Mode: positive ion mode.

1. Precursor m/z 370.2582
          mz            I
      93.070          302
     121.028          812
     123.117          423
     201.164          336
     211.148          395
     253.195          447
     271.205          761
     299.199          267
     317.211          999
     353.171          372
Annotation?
C20H36NO5+; most likely C20H32O5 as [M+NH4]+. No structure assigned. RT = 4.5 min.
Peaks: 93.070: C7H9+; 121.028: C7H5O2+; 123.117: C9H15+; 201.164: C15H21+; 253.195: C19H25+; 271.205: C19H27O+; 317.211: C20H29O3+

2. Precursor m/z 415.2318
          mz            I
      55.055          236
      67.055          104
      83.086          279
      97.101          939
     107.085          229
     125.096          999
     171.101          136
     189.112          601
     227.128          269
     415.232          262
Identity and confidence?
Ion formula C21H35O8+; adduct and structure open. RT = 4.6 min.
Peaks: 55.055: C4H7+; 67.055: C5H7+; 83.086: C6H11+; 97.101: C7H13+; 107.085: C8H11+; 125.096: C8H13O+; 171.101: C9H15O3+; 189.112: C9H17O4+; 227.128: C12H19O4+; 415.232: C21H35O8+ precursor

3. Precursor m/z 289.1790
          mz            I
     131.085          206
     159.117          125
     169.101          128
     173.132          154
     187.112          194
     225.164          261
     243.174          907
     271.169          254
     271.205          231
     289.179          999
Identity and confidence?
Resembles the [M+H-H2O]+ spectrum of 7-hydroxy-1,4a-dimethyl-9-oxo-7-propan-2-yl-2,3,4,4b,5,6,10,10a-octahydrophenanthrene-1-carboxylic acid (CC(C)C1(O)C=C2C(=O)CC3C(C)(C(=O)O)CCCC3(C)C2CC1, m/z 317.2111); the precursor differs by -C2H4. (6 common, 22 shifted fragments) Ion formula C18H25O3+. The link is tentative. RT = 4.6 min.
Peaks: 131.085: C10H11+; 159.117: C12H15+; 169.101: C13H13+; 173.132: C13H17+; 187.112: C13H15O+; 225.164: C17H21+; 243.174: C17H23O+; 271.169: C18H23O2+; 289.179: C18H25O3+ precursor

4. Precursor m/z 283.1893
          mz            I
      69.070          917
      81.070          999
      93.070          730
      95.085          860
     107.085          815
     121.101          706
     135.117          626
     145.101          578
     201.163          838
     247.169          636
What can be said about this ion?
Best ion formula, uncertain: C16H27O4+. RT = 4.6 min.
Peaks: 69.070: C5H9+; 81.070: C6H9+; 93.070: C7H9+; 95.085: C7H11+; 107.085: C8H11+; 121.101: C9H13+; 135.117: C10H15+; 145.101: C11H13+; 201.163: C15H21+; 247.169: C16H23O2+

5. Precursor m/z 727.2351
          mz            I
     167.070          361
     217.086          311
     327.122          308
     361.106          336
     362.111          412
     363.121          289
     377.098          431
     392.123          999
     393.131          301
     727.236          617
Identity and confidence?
C38H40NaO13+; most likely C38H40O13 as [M+Na]+. No structure assigned. RT = 4.6 min.
Peaks: 167.070: C9H11O3+; 217.086: C13H13O3+; 327.122: C19H19O5+; 361.106: C22H17O5+; 363.121: C20H20NaO5+; 392.123: C21H21NaO6+•; 393.131: C21H22NaO6+; 727.236: C38H40NaO13+ precursor

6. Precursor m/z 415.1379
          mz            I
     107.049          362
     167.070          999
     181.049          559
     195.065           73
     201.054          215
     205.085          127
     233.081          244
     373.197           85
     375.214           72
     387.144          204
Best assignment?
Ion formula C22H23O8+; adduct and structure open. RT = 4.5 min.
Structure candidates, most likely first: COc1cc(C=C(C=O)C(C=O)=Cc2cc(OC)c(O)c(OC)c2)cc(OC)c1O as [M+H]+ 19%; C=C(C(=O)c1cc(OC)c(O)c(OC)c1)C(CO)C(=O)c1cc(OC)c(O)c(OC)c1 as [M+H-H2O]+ 7%; COc1cc(C2OC(=O)C3C(c4cc(OC)c(O)c(OC)c4)OCC23)cc(OC)c1O as [M+H-H2O]+ (in silico) 4%; none of these 70%
Peaks: 107.049: C7H7O+; 167.070: C9H11O3+; 181.049: C9H9O4+; 195.065: C10H11O4+; 201.054: C12H9O3+; 205.085: C12H13O3+; 233.081: C13H13O4+; 387.144: C21H23O7+

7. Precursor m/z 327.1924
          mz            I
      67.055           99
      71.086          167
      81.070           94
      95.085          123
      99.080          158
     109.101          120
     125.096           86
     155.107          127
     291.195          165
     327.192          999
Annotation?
Ion formula C19H28NaO3+; adduct and structure open. This ion alone may not settle the call. RT = 4.7 min.
Peaks: 67.055: C5H7+; 71.086: C5H11+; 81.070: C6H9+; 95.085: C7H11+; 99.080: C6H11O+; 109.101: C8H13+; 125.096: C8H13O+; 155.107: C9H15O2+; 291.195: C18H27O3+; 327.192: C19H28NaO3+ precursor

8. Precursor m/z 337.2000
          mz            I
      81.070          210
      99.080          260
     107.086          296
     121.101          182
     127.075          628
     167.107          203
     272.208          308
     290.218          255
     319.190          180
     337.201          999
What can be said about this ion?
Ion formula C19H29O5+; adduct and structure open. RT = 4.5 min.
Peaks: 81.070: C6H9+; 99.080: C6H11O+; 107.086: C8H11+; 121.101: C9H13+; 127.075: C7H11O2+; 167.107: C10H15O2+; 319.190: C19H27O4+; 337.201: C19H29O5+ precursor

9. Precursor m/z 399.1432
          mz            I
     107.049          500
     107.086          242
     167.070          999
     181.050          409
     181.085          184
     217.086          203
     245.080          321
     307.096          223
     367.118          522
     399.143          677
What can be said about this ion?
Ion formula C22H23O7+; adduct and structure open. RT = 4.7 min.
Structure candidates, most likely first: COc1cc(C=C2C(=O)OCC2Cc2cc(OC)c(O)c(OC)c2)cc(OC)c1O as [M+H-H2O]+ (in silico) 8%; Ciwujiatone, COc1cc(C(=O)C2COC(c3cc(OC)c(O)c(OC)c3)C2CO)cc(OC)c1O as [M+H-2H2O]+ 7%; none of these 85%
Peaks: 107.049: C7H7O+; 107.086: C8H11+; 167.070: C9H11O3+; 181.050: C9H9O4+; 181.085: C10H13O3+; 217.086: C13H13O3+; 245.080: C14H13O4+; 307.096: C19H15O4+; 367.118: C21H19O6+; 399.143: C22H23O7+ precursor

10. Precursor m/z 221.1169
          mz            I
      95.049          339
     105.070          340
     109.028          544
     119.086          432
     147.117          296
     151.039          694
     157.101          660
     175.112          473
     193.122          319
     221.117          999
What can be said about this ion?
Ion formula C13H17O3+; adduct and structure open. RT = 4.5 min.
Structure candidates for C13H18O4 [M+H-H2O]+, most likely first: 8-(5-formylfuran-2-yl)octanoic acid, O=Cc1ccc(CCCCCCCC(=O)O)o1 37%; none of these 63%
Peaks: 95.049: C6H7O+; 105.070: C8H9+; 109.028: C6H5O2+; 119.086: C9H11+; 147.117: C11H15+; 151.039: C8H7O3+; 157.101: C12H13+; 175.112: C12H15O+; 193.122: C12H17O2+; 221.117: C13H17O3+ precursor

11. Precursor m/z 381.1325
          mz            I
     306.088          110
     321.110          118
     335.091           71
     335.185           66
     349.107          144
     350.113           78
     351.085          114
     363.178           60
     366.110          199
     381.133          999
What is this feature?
Ion formula C22H21O6+; adduct and structure open. RT = 4.5 min.
Peaks: 306.088: C19H14O4+•; 335.091: C20H15O5+; 349.107: C21H17O5+; 366.110: C21H18O6+•; 381.133: C22H21O6+ precursor

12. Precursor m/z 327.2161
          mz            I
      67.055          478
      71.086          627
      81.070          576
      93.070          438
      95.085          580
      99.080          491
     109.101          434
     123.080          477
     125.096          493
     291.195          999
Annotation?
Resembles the [M+H-H2O]+ spectrum of FA 18:3;O2 (m/z 293.2111); the precursor differs by +H2O2. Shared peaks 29, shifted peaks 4. Ion formula C18H31O5+. The formula is firmer than the structure. RT = 4.6 min.
Peaks: 67.055: C5H7+; 81.070: C6H9+; 93.070: C7H9+; 95.085: C7H11+; 109.101: C8H13+; 123.080: C8H11O+; 125.096: C8H13O+

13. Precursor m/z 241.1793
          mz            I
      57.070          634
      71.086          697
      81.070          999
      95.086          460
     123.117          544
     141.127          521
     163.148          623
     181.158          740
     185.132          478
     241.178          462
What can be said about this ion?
Ion formula C14H25O3+; adduct and structure open. RT = 4.5 min.
Peaks: 57.070: C4H9+; 71.086: C5H11+; 81.070: C6H9+; 95.086: C7H11+; 123.117: C9H15+; 141.127: C9H17O+; 163.148: C12H19+; 181.158: C12H21O+; 241.178: C14H25O3+ precursor

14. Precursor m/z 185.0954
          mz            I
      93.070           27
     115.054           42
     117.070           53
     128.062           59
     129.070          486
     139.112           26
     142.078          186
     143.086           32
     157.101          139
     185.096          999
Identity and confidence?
Ion formula C13H13O+; adduct and structure open. RT = 4.6 min.
Peaks: 93.070: C7H9+; 115.054: C9H7+; 117.070: C9H9+; 128.062: C10H8+•; 129.070: C10H9+; 142.078: C11H10+•; 143.086: C11H11+; 157.101: C12H13+; 185.096: C13H13O+ precursor

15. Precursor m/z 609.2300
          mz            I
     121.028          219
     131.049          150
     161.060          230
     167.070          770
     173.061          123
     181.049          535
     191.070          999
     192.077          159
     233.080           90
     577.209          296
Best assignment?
Best ion formula, uncertain: C33H37O11+. RT = 4.7 min.
Peaks: 121.028: C7H5O2+; 131.049: C9H7O+; 161.060: C10H9O2+; 167.070: C9H11O3+; 181.049: C9H9O4+; 191.070: C11H11O3+; 192.077: C11H12O3+•; 233.080: C13H13O4+

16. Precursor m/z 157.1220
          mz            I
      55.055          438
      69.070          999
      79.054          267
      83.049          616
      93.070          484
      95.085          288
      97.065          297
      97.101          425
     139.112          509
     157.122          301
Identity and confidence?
C9H17O2+; most likely C9H16O2 as [M+H]+. No structure assigned. RT = 4.7 min.
Structure candidates for C9H16O2 [M+H]+, most likely first: Hept-trans-2-en-1-yl acetate, CCCCC=CCOC(C)=O 7%; hex-2-en-1-yl propanoate, CCCC=CCOC(=O)CC 6%; Delta-nonalactone, CCCCC1CCCC(=O)O1 4%; Allyl hexanoate, C=CCOC(=O)CCCCC 3%; none of these 80%
Peaks: 55.055: C4H7+; 69.070: C5H9+; 79.054: C6H7+; 83.049: C5H7O+; 93.070: C7H9+; 95.085: C7H11+; 97.065: C6H9O+; 97.101: C7H13+; 139.112: C9H15O+; 157.122: C9H17O2+ precursor

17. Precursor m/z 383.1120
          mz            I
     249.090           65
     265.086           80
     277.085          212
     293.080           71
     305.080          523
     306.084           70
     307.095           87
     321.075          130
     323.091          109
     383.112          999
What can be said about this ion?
Ion formula C21H19O7+; adduct and structure open. RT = 4.5 min.
Peaks: 249.090: C17H13O2+; 265.086: C17H13O3+; 277.085: C18H13O3+; 293.080: C18H13O4+; 305.080: C19H13O4+; 321.075: C19H13O5+; 323.091: C19H15O5+; 383.112: C21H19O7+ precursor

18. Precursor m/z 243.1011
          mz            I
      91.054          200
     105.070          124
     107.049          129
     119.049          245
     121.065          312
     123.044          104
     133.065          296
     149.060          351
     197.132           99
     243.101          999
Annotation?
Ion formula C15H15O3+; adduct and structure open. Class: Stilbenes. RT = 4.5 min.
Peaks: 91.054: C7H7+; 105.070: C8H9+; 107.049: C7H7O+; 119.049: C8H7O+; 121.065: C8H9O+; 123.044: C7H7O2+; 133.065: C9H9O+; 149.060: C9H9O2+; 243.101: C15H15O3+ precursor

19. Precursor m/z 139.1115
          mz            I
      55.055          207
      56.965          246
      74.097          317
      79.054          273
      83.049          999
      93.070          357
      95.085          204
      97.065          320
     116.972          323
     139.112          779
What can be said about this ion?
Ion formula C9H15O+; adduct and structure open. Co-elutes with scan 16, which gives this ion as a fragment: possibly formed in the source. RT = 4.7 min.
Peaks: 55.055: C4H7+; 79.054: C6H7+; 83.049: C5H7O+; 93.070: C7H9+; 95.085: C7H11+; 97.065: C6H9O+; 139.112: C9H15O+ precursor

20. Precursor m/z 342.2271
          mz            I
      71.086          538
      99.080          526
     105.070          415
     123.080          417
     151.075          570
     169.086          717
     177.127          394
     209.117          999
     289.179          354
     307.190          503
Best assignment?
C18H32NO5+; most likely C18H28O5 as [M+NH4]+. No structure assigned. RT = 4.5 min.
Peaks: 71.086: C5H11+; 99.080: C6H11O+; 105.070: C8H9+; 123.080: C8H11O+; 151.075: C9H11O2+; 169.086: C9H13O3+; 177.127: C12H17O+; 209.117: C12H17O3+; 289.179: C18H25O3+; 307.190: C18H27O4+

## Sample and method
Instrument: Q Exactive
Preparation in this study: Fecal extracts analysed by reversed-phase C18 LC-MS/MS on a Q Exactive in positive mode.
Run type: medium control
Project: ONR Primary - Rat - fecal
MassIVE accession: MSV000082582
